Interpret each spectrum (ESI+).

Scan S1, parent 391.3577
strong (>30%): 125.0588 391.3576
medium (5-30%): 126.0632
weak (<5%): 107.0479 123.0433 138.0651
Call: C26H47O2+; most likely C26H46O2 as [M+H]+. No structure assigned. (p = 0.97). Observed at 10.1 min.
Fragment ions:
- 391.3576 C26H47O2+ (precursor)
- 125.0588 C7H9O2+
- 123.0433 C7H7O2+

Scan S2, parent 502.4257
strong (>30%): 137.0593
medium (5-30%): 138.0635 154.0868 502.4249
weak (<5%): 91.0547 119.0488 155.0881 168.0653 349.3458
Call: Ion formula C32H56NO3+; adduct and structure open. Likely class: Phenols. (p = 0.99). Observed at 10.1 min.
Fragment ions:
- 502.4249 C32H56NO3+ (precursor)
- 154.0868 C8H12NO2+
- 137.0593 C8H9O2+

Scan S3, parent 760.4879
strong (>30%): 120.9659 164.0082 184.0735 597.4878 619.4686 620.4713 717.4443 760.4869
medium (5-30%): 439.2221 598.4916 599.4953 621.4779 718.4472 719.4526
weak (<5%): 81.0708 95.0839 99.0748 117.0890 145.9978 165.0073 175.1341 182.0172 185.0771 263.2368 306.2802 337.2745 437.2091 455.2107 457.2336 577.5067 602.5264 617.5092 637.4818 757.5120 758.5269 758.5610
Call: Ion formula C41H72NNaO8P+; adduct and structure open. Likely class: Glycerophospholipids. (p = 0.98). Observed at 10.1 min.
Fragment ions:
- 760.4869 C41H72NNaO8P+ (precursor)
- 717.4443 C39H67NaO8P+ (C2H5N lost)
- 619.4686 C39H64NaO4+
- 617.5092 C37H70NaO5+
- 597.4878 C39H65O4+
- 437.2091 C23H34O6P+
- 164.0082 C2H8NNaO4P+
- 145.9978 C2H6NNaO3P+

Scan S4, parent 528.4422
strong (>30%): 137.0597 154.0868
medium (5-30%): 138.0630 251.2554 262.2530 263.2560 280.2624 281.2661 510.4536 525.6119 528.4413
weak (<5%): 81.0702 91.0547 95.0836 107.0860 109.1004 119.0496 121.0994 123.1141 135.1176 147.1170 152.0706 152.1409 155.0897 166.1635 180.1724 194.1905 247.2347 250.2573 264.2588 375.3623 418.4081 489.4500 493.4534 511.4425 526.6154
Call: Ion formula C34H58NO3+; adduct and structure open. (p = 0.92). Observed at 10.2 min.
Fragment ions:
- 528.4413 C34H58NO3+ (precursor)
- 280.2624 C18H34NO+
- 262.2530 C18H32N+
- 154.0868 C8H12NO2+
- 137.0597 C8H9O2+

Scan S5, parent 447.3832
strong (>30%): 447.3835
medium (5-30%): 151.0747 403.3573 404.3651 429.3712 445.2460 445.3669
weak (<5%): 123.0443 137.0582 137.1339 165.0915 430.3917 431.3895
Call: Ion formula C29H51O3+; adduct and structure open. Likely class: Prenol lipids. (p = 0.99). Observed at 10.2 min.
Fragment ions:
- 447.3835 C29H51O3+ (precursor)
- 429.3712 C29H49O2+ (H2O lost)
- 404.3651 C27H48O2+•
- 403.3573 C27H47O2+ (C2H4O lost)
- 165.0915 C10H13O2+
- 151.0747 C9H11O2+
- 123.0443 C7H7O2+

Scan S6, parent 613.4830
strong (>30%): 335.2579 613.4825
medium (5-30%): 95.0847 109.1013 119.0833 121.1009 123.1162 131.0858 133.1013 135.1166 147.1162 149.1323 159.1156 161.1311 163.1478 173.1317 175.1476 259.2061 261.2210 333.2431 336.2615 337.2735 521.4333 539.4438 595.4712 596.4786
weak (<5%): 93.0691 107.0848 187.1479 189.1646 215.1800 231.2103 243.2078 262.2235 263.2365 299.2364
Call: Ion formula C39H65O5+; adduct and structure open. Likely class: Glycerolipids. (p = 1.00). Observed at 10.2 min.
Fragment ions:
- 613.4825 C39H65O5+ (precursor)
- 596.4786 C39H64O4+•
- 595.4712 C39H63O4+ (H2O lost)
- 539.4438 C36H59O3+ (C3H6O2 lost)
- 521.4333 C36H57O2+ (C3H8O3 lost)
- 337.2735 C21H37O3+
- 335.2579 C21H35O3+
- 333.2431 C21H33O3+
- 299.2364 C21H31O+
- 263.2365 C18H31O+
- 261.2210 C18H29O+
- 259.2061 C18H27O+
- 231.2103 C17H27+
- 215.1800 C16H23+
- 187.1479 C14H19+
- 175.1476 C13H19+
- 173.1317 C13H17+
- 163.1478 C12H19+
- 159.1156 C12H15+
- 149.1323 C11H17+
- 147.1162 C11H15+
- 135.1166 C10H15+
- 133.1013 C10H13+
- 131.0858 C10H11+
- 123.1162 C9H15+
- 121.1009 C9H13+
- 109.1013 C8H13+
- 107.0848 C8H11+
- 95.0847 C7H11+
- 93.0691 C7H9+

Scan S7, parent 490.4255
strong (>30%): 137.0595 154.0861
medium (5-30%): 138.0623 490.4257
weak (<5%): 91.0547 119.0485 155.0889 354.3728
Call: Ion formula C31H56NO3+; adduct and structure open. Likely class: Phenols. (p = 1.00). Observed at 10.2 min.
Fragment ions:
- 490.4257 C31H56NO3+ (precursor)
- 154.0861 C8H12NO2+
- 137.0595 C8H9O2+

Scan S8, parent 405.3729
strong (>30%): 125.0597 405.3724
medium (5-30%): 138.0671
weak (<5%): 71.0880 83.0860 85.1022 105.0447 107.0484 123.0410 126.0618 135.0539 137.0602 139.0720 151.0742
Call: C27H49O2+; most likely C27H48O2 as [M+H]+. No structure assigned. (p = 0.98). Observed at 10.3 min.
Fragment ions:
- 405.3724 C27H49O2+ (precursor)
- 151.0742 C9H11O2+
- 138.0671 C8H10O2+•
- 137.0602 C8H9O2+
- 125.0597 C7H9O2+
Possible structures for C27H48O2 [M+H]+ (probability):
- 4-methyl-5-(3,7,11,15-tetramethylhexadecyl)benzene-1,2-diol, Cc1cc(O)c(O)cc1CCC(C)CCCC(C)CCCC(C)CCCC(C)C: 0.08
- CCCCCCCCCCCCCCCCCCCCc1cc(O)cc(OC)c1 (in silico): 0.07
- 5-icosyl-2-methylbenzene-1,3-diol, CCCCCCCCCCCCCCCCCCCCc1cc(O)c(C)c(O)c1: 0.04
- none of these: 0.81

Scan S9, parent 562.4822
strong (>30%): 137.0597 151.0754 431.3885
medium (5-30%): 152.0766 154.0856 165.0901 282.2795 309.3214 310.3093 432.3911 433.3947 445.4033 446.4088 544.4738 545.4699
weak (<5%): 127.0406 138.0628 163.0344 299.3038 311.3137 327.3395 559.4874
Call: Ion formula C35H64NO4+; adduct and structure open. (p = 0.93). Observed at 10.3 min.
Fragment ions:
- 544.4738 C35H62NO3+ (H2O lost)
- 445.4033 C30H53O2+
- 431.3885 C29H51O2+
- 310.3093 C20H40NO+
- 282.2795 C18H36NO+
- 165.0901 C10H13O2+
- 154.0856 C8H12NO2+
- 151.0754 C9H11O2+
- 137.0597 C8H9O2+

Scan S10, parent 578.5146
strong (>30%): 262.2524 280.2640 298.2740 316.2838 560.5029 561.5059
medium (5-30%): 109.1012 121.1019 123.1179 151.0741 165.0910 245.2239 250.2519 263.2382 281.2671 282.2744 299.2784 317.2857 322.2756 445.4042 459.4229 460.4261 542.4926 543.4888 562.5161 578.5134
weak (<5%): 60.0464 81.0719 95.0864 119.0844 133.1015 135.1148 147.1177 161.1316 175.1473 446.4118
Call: Ion formula C36H68NO4+; adduct and structure open. (p = 1.00). Observed at 10.4 min.
Fragment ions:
- 578.5134 C36H68NO4+ (precursor)
- 560.5029 C36H66NO3+ (H2O lost)
- 542.4926 C36H64NO2+ (2 H2O lost)
- 445.4042 C30H53O2+
- 316.2838 C18H38NO3+
- 298.2740 C18H36NO2+
- 280.2640 C18H34NO+
- 262.2524 C18H32N+
- 250.2519 C17H32N+
- 175.1473 C13H19+
- 165.0910 C10H13O2+
- 161.1316 C12H17+
- 133.1015 C10H13+
- 121.1019 C9H13+
- 119.0844 C9H11+
- 109.1012 C8H13+

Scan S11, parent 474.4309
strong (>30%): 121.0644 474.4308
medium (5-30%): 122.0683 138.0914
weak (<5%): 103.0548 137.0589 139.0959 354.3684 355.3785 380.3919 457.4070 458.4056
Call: C31H56NO2+; most likely C31H55NO2 as [M+H]+. No structure assigned. Likely class: Phenols. (p = 0.99). Observed at 10.5 min.
Fragment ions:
- 474.4308 C31H56NO2+ (precursor)
- 138.0914 C8H12NO+
- 121.0644 C8H9O+
Possible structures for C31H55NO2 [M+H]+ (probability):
- CCCCCCCCCCCCCCCCCCCCCCC(=O)NCCc1ccc(O)cc1 (in silico): 0.12
- none of these: 0.88

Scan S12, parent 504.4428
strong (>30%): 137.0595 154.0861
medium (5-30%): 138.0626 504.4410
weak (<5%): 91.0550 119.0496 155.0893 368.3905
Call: Ion formula C32H58NO3+; adduct and structure open. Likely class: Phenols. (p = 1.00). Observed at 10.5 min.
Fragment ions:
- 504.4410 C32H58NO3+ (precursor)
- 154.0861 C8H12NO2+
- 137.0595 C8H9O2+

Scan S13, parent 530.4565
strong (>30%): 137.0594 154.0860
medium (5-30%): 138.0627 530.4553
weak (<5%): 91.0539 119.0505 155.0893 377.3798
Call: C34H59NO3, seen as [M+H]+: FA 26:1 amide of dopamine. Compound class: N-acyl amide. Observed at 10.6 min.
Fragment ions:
- 530.4553 C34H60NO3+ (precursor)
- 154.0860 C8H12NO2+
- 137.0594 C8H9O2+
- 91.0539 C7H7+

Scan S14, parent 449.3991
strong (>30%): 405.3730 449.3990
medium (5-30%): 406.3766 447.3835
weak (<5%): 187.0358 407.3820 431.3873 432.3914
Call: The ion is best explained as C29H53O3+. Observed at 10.7 min.
Fragment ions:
- 449.3990 C29H53O3+ (precursor)
- 431.3873 C29H51O2+ (H2O lost)
- 405.3730 C27H49O2+ (C2H4O lost)

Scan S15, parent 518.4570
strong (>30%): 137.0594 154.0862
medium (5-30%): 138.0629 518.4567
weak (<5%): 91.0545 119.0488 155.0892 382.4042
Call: C33H59NO3, [M+H]+, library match (level 2). SMILES CCCCCCCCCCCCCCCCCCCCCCCCC(=O)NCCc1ccc(O)c(O)c1 Branching and double-bond position are not determined by this spectrum. Observed at 10.7 min.
Fragment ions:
- 518.4567 C33H60NO3+ (precursor)
- 382.4042 C25H52NO+
- 154.0862 C8H12NO2+
- 137.0594 C8H9O2+
- 119.0488 C8H7O+
- 91.0545 C7H7+

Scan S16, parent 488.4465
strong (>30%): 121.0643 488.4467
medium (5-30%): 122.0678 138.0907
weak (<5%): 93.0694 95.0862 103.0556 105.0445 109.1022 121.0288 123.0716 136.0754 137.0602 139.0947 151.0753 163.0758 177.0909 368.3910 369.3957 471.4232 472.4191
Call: [M+H]+ of N-Tetracosanoyltyramine (C32H57NO2); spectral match. CCCCCCCCCCCCCCCCCCCCCCCC(=O)NCCc1ccc(O)cc1 Chain, branch and double-bond positions are not determined. Belongs to Benzenoids > Phenols. Observed at 10.8 min.
Fragment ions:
- 488.4467 C32H58NO2+ (precursor)
- 138.0907 C8H12NO+
- 121.0643 C8H9O+
- 95.0862 C7H11+
- 93.0694 C7H9+

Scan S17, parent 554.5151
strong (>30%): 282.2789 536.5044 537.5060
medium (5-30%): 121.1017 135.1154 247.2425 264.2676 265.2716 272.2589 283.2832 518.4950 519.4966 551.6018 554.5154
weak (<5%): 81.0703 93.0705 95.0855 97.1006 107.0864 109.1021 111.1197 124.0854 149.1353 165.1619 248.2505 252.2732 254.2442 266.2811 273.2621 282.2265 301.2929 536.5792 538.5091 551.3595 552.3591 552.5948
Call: C34H68NO4+; most likely C34H67NO4 as [M+H]+. No structure assigned. Likely class: Sphingolipids. (p = 0.98). Observed at 10.9 min.
Fragment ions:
- 554.5154 C34H68NO4+ (precursor)
- 536.5044 C34H66NO3+ (H2O lost)
- 282.2789 C18H36NO+
- 272.2589 C16H34NO2+
- 264.2676 C18H34N+
- 247.2425 C18H31+
- 121.1017 C9H13+

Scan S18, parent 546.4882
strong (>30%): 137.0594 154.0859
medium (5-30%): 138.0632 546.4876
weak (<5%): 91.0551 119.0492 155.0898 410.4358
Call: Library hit: CCCCCCCCCCCCCCCCCCCCCCCCCCC(=O)NCCc1ccc(O)c(O)c1; C35H63NO3; [M+H]+. Branching and double-bond position are not determined by this spectrum. Observed at 11.2 min.
Fragment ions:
- 546.4876 C35H64NO3+ (precursor)
- 410.4358 C27H56NO+
- 154.0859 C8H12NO2+
- 137.0594 C8H9O2+
- 119.0492 C8H7O+
- 91.0551 C7H7+

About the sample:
Source given for the study: food metagenome
Instrument: maXis
Study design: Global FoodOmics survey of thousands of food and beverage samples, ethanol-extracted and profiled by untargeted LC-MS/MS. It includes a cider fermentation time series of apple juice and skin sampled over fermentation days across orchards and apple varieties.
This injection: material: food; method: C18 reverse phase, positive ESI, maXis Impact HD; extract: ethanol-water
Title: GFOP - Food - Plate1-26;28
Accession: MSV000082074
